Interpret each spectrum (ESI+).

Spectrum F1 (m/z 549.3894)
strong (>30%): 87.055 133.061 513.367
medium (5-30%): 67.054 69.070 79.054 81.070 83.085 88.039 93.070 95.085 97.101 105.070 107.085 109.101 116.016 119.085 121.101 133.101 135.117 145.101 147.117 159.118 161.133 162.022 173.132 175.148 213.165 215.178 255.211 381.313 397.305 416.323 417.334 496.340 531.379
Ion C31H53N2O6+, likely [M+H]+ of C31H52N2O6; structure open. Confidence 0.94. Observed at 6.7 min.
Structure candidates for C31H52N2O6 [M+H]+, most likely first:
- CCC1C(O)C2C3CCC(C(C)CC(C)C(=O)NC(CC(N)=O)C(=O)O)C3(C)CCC2C2(C)CCC(O)CC12 (in silico): 0.07
- CC(CCCC(C)C1CCC2C3CCC4CC(O)CCC4(C)C3CC(O)C12C)C(=O)NC(CC(N)=O)C(=O)O (in silico): 0.04
- not listed: 0.89
Peak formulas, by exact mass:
- m/z 67.054 C5H7+
- m/z 69.070 C5H9+
- m/z 79.054 C6H7+
- m/z 81.070 C6H9+
- m/z 83.085 C6H11+
- m/z 87.055 C3H7N2O+
- m/z 88.039 C3H6NO2+
- m/z 93.070 C7H9+
- m/z 95.085 C7H11+
- m/z 97.101 C7H13+
- m/z 105.070 C8H9+
- m/z 107.085 C8H11+
- m/z 109.101 C8H13+
- m/z 119.085 C9H11+
- m/z 121.101 C9H13+
- m/z 133.061 C4H9N2O3+
- m/z 135.117 C10H15+
- m/z 145.101 C11H13+
- m/z 147.117 C11H15+
- m/z 159.118 C12H15+
- m/z 161.133 C12H17+
- m/z 173.132 C13H17+
- m/z 175.148 C13H19+
- m/z 215.178 C16H23+
- m/z 255.211 C19H27+
- m/z 381.313 C27H41O+
- m/z 397.305 C22H41N2O4+
- m/z 417.334 C22H45N2O5+
- m/z 496.340 C31H46NO4+
- m/z 513.367 C31H49N2O4+
- m/z 531.379 C31H51N2O5+

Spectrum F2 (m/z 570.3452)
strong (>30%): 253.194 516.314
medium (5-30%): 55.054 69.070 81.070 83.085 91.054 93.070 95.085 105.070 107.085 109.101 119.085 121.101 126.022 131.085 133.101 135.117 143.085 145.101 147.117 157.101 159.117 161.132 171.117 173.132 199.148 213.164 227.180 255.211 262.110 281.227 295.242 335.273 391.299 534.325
Ion C30H52NO7S+, likely [M+H]+ of C30H51NO7S; structure open. Confidence 0.83. Observed at 6.6 min.
Peak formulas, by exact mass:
- m/z 55.054 C4H7+
- m/z 69.070 C5H9+
- m/z 81.070 C6H9+
- m/z 83.085 C6H11+
- m/z 91.054 C7H7+
- m/z 93.070 C7H9+
- m/z 95.085 C7H11+
- m/z 105.070 C8H9+
- m/z 107.085 C8H11+
- m/z 109.101 C8H13+
- m/z 119.085 C9H11+
- m/z 121.101 C9H13+
- m/z 126.022 C2H8NO3S+
- m/z 131.085 C10H11+
- m/z 135.117 C10H15+
- m/z 143.085 C11H11+
- m/z 145.101 C11H13+
- m/z 147.117 C11H15+
- m/z 157.101 C12H13+
- m/z 159.117 C12H15+
- m/z 161.132 C12H17+
- m/z 171.117 C13H15+
- m/z 173.132 C13H17+
- m/z 199.148 C15H19+
- m/z 213.164 C16H21+
- m/z 227.180 C17H23+
- m/z 253.194 C19H25+
- m/z 255.211 C19H27+
- m/z 262.110 C11H20NO4S+
- m/z 281.227 C21H29+
- m/z 295.242 C22H31+
- m/z 391.299 C28H39O+
- m/z 516.314 C30H46NO4S+
- m/z 534.325 C30H48NO5S+

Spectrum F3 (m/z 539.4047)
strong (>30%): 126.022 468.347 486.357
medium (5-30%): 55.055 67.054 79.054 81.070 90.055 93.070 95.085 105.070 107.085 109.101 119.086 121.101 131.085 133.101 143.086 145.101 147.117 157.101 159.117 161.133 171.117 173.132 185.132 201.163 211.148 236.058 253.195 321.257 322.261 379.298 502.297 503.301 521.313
Ion C30H55N2O6+, likely [M+NH4]+ of C30H51NO6; structure open. Class: Steroids and steroid derivatives. Confidence 0.96. Observed at 6.5 min.
Peak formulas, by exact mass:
- m/z 55.055 C4H7+
- m/z 67.054 C5H7+
- m/z 79.054 C6H7+
- m/z 81.070 C6H9+
- m/z 90.055 C3H8NO2+
- m/z 93.070 C7H9+
- m/z 95.085 C7H11+
- m/z 105.070 C8H9+
- m/z 107.085 C8H11+
- m/z 109.101 C8H13+
- m/z 119.086 C9H11+
- m/z 121.101 C9H13+
- m/z 131.085 C10H11+
- m/z 143.086 C11H11+
- m/z 145.101 C11H13+
- m/z 147.117 C11H15+
- m/z 157.101 C12H13+
- m/z 159.117 C12H15+
- m/z 161.133 C12H17+
- m/z 171.117 C13H15+
- m/z 173.132 C13H17+
- m/z 185.132 C14H17+
- m/z 201.163 C15H21+
- m/z 211.148 C16H19+
- m/z 253.195 C19H25+
- m/z 379.298 C27H39O+
- m/z 468.347 C30H46NO3+
- m/z 486.357 C30H48NO4+

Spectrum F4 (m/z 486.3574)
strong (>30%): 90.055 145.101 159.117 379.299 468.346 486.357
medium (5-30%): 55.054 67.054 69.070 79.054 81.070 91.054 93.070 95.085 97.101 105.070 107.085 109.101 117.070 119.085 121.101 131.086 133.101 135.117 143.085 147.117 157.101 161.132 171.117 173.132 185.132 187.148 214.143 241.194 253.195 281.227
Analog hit: Ala-CA | CC(NC(=O)CCC(C)C1CCC2C3C(O)CC4CC(O)CCC4(C)C3CC(O)C12C)C(=O)O | [M+H-2H2O]+ | delta +42.0470 | +C3H6. Ion formula C30H48NO4+. The formula is firmer than the structure. May be an in-source fragment of F3. Observed at 6.5 min.
Peak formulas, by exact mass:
- m/z 55.054 C4H7+
- m/z 67.054 C5H7+
- m/z 79.054 C6H7+
- m/z 81.070 C6H9+
- m/z 90.055 C3H8NO2+
- m/z 91.054 C7H7+
- m/z 93.070 C7H9+
- m/z 95.085 C7H11+
- m/z 97.101 C7H13+
- m/z 105.070 C8H9+
- m/z 107.085 C8H11+
- m/z 109.101 C8H13+
- m/z 119.085 C9H11+
- m/z 121.101 C9H13+
- m/z 131.086 C10H11+
- m/z 135.117 C10H15+
- m/z 143.085 C11H11+
- m/z 145.101 C11H13+
- m/z 147.117 C11H15+
- m/z 157.101 C12H13+
- m/z 159.117 C12H15+
- m/z 161.132 C12H17+
- m/z 171.117 C13H15+
- m/z 173.132 C13H17+
- m/z 185.132 C14H17+
- m/z 187.148 C14H19+
- m/z 214.143 C11H20NO3+
- m/z 241.194 C18H25+
- m/z 253.195 C19H25+
- m/z 281.227 C21H29+
- m/z 379.299 C27H39O+
- m/z 486.357 C30H48NO4+ precursor

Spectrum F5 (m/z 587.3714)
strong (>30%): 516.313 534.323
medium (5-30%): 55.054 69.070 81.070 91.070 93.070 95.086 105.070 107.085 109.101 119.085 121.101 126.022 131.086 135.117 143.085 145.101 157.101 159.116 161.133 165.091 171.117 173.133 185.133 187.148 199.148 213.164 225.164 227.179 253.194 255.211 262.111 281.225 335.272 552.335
Ion C30H55N2O7S+, likely [M+NH4]+ of C30H51NO7S; structure open. Class: Steroids and steroid derivatives. Confidence 0.95. Observed at 6.8 min.
Peak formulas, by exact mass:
- m/z 55.054 C4H7+
- m/z 69.070 C5H9+
- m/z 81.070 C6H9+
- m/z 93.070 C7H9+
- m/z 95.086 C7H11+
- m/z 105.070 C8H9+
- m/z 107.085 C8H11+
- m/z 109.101 C8H13+
- m/z 119.085 C9H11+
- m/z 121.101 C9H13+
- m/z 126.022 C2H8NO3S+
- m/z 131.086 C10H11+
- m/z 135.117 C10H15+
- m/z 143.085 C11H11+
- m/z 145.101 C11H13+
- m/z 157.101 C12H13+
- m/z 159.116 C12H15+
- m/z 161.133 C12H17+
- m/z 165.091 C10H13O2+
- m/z 171.117 C13H15+
- m/z 173.133 C13H17+
- m/z 185.133 C14H17+
- m/z 187.148 C14H19+
- m/z 199.148 C15H19+
- m/z 213.164 C16H21+
- m/z 225.164 C17H21+
- m/z 227.179 C17H23+
- m/z 253.194 C19H25+
- m/z 255.211 C19H27+
- m/z 262.111 C11H20NO4S+
- m/z 281.225 C21H29+
- m/z 335.272 C17H39N2O2S+
- m/z 516.313 C30H46NO4S+
- m/z 534.323 C30H48NO5S+
- m/z 552.335 C30H50NO6S+

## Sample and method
Sample origin: Mus musculus
Instrument: Q Exactive
Extract: 70% methanol
Material: gallbladder
Dataset: BAAT knockout mouse metabolome
MassIVE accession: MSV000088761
